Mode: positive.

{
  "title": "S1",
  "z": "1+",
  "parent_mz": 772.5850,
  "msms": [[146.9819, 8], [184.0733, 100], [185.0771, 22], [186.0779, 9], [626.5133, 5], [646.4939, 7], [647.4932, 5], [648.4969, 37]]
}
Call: Best ion formula, uncertain: C43H83NO8P+. tR 22.3 min.

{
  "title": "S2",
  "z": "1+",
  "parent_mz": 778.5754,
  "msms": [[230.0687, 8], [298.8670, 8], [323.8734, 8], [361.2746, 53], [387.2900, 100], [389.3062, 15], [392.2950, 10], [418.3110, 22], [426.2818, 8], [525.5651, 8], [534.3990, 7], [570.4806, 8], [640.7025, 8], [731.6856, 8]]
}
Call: Ion formula C45H81NO7P+; adduct and structure open. Likely class: Glycerophospholipids. tR 26.6 min.

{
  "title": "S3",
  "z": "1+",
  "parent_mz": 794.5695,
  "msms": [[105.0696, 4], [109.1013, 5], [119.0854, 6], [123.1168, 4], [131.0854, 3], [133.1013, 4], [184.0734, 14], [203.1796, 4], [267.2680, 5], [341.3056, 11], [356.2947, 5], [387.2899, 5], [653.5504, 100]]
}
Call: Ion formula C45H81NO8P+; adduct and structure open. Likely class: Glycerophospholipids. tR 26.3 min.

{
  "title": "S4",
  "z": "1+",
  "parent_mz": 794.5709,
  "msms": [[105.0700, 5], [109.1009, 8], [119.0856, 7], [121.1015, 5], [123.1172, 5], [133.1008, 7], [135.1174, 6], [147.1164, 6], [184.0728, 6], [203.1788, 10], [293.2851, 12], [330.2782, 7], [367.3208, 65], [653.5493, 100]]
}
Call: Ion formula C45H81NO8P+; adduct and structure open. Likely class: Glycerophospholipids. tR 25.7 min.

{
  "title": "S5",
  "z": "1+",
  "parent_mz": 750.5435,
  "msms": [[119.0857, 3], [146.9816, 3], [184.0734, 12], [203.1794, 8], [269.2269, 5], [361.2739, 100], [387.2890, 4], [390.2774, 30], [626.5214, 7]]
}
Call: C43H77NO7P+; most likely C43H76NO7P as [M+H]+. No structure assigned. Likely class: Glycerophospholipids. tR 24.7 min.

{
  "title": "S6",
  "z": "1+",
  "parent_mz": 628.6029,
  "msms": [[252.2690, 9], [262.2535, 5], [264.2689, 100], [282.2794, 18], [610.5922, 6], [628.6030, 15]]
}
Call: C42H78NO2+; most likely C42H79NO3 as [M+H-H2O]+. No structure assigned. tR 29.0 min.

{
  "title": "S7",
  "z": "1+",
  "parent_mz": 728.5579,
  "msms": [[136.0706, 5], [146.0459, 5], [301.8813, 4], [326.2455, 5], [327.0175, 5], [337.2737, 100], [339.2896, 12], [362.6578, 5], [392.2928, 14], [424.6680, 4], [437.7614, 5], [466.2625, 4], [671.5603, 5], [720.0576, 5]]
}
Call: Ion formula C41H79NO7P+; adduct and structure open. Likely class: Glycerophospholipids. tR 26.5 min.

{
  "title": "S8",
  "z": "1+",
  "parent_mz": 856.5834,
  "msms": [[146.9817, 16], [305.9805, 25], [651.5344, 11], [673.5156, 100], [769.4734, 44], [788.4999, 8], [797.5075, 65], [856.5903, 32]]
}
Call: Lipid PC 40:6 (C48H84NO8P, [M+Na]+); chains and positions are not fixed. tR 23.8 min.

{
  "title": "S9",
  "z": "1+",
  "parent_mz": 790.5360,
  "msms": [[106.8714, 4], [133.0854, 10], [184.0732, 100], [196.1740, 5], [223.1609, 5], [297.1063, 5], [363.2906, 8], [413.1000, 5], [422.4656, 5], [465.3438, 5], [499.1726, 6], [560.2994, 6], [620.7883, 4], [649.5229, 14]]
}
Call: Ion formula C45H77NO8P+; adduct and structure open. Likely class: Glycerophospholipids. tR 22.6 min.

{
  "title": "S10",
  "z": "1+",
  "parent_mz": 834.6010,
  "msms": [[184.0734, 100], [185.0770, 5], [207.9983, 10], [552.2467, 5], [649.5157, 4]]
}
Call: C48H85NO8P+; most likely C48H84NO8P as [M+H]+. No structure assigned. Likely class: Glycerophospholipids. tR 23.2 min.

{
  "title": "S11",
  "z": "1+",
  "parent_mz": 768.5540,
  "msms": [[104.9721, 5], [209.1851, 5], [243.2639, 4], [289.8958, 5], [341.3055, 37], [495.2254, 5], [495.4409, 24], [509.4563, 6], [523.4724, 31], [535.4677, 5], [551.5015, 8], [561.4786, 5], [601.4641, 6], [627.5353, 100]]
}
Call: Ion formula C43H79NO8P+; adduct and structure open. Likely class: Glycerophospholipids. tR 36.5 min.

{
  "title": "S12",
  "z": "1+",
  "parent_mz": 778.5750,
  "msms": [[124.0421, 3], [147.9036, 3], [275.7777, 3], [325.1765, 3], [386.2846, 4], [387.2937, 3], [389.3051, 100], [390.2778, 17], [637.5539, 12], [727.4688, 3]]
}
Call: C45H81NO7P+; most likely C45H80NO7P as [M+H]+. No structure assigned. Likely class: Glycerophospholipids. tR 26.2 min.

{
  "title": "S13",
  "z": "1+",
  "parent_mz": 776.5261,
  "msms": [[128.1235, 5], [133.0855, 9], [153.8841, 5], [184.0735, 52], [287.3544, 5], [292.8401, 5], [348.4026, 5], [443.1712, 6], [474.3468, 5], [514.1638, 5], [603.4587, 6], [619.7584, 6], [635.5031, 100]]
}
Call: Ion formula C44H75NO8P+; adduct and structure open. Likely class: Glycerophospholipids. tR 22.0 min.

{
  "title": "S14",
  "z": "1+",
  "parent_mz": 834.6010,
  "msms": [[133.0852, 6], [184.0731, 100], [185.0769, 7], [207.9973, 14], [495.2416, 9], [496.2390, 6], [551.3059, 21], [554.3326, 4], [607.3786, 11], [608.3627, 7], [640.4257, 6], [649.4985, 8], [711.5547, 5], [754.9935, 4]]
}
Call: C48H85NO8P+; most likely C48H84NO8P as [M+H]+. No structure assigned. Likely class: Glycerophospholipids. tR 29.2 min.

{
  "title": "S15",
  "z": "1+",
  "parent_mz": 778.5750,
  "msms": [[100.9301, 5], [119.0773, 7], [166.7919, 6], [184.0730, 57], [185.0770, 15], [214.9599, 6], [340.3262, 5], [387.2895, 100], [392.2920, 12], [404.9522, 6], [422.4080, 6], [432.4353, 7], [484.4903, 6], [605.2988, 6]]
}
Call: Ion formula C45H81NO7P+; adduct and structure open. Likely class: Glycerophospholipids. tR 27.2 min.

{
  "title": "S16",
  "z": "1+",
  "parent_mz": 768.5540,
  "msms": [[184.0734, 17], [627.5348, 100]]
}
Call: Ion formula C43H79NO8P+; adduct and structure open. Likely class: Glycerophospholipids. tR 24.3 min.

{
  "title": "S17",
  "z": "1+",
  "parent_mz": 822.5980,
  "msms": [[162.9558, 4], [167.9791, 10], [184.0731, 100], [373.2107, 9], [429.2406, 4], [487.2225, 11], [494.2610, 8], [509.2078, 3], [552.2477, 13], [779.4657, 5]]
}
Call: C47H85NO8P+; most likely C47H84NO8P as [M+H]+. No structure assigned. tR 23.9 min.

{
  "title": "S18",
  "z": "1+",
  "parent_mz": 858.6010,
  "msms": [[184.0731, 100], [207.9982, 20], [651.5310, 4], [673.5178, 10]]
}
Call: Lipid PC 42:8 (C50H84NO8P, [M+H]+); chains and positions are not fixed. tR 22.6 min.

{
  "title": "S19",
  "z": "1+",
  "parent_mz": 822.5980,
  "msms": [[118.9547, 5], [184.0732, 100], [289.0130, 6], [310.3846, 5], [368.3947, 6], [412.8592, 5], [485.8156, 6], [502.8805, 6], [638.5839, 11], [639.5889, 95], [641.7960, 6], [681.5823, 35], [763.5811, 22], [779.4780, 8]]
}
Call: Ion formula C47H85NO8P+; adduct and structure open. Likely class: Glycerophospholipids. tR 27.0 min.

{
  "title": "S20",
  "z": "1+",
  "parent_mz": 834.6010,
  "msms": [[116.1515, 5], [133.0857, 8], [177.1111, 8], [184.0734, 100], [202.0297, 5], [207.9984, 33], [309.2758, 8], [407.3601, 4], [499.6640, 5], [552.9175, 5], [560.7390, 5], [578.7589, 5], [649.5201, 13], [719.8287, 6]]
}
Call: C48H85NO8P+; most likely C48H84NO8P as [M+H]+. No structure assigned. Likely class: Glycerophospholipids. tR 27.1 min.

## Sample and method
Organism: Mus musculus
Instrument: LTQ Orbitrap Velos
Study design: Lipid Data Analyzer software is evaluated for annotating lipid species and regio-isomers from LC-MS/MS data using HCD fragmentation on an Orbitrap Velos. Data include mouse liver lipid extracts and regio-isomeric diacylglycerol standards.
Material: liver
Method: positive mode HCD, inclusion list long gradient
Study: MetaboLights MTBLS462 - GNPS Lipid Data Analyzer: Novel lipid species and identification of regio-isomeric lipid species (HCD characterization and regioisomer detection)
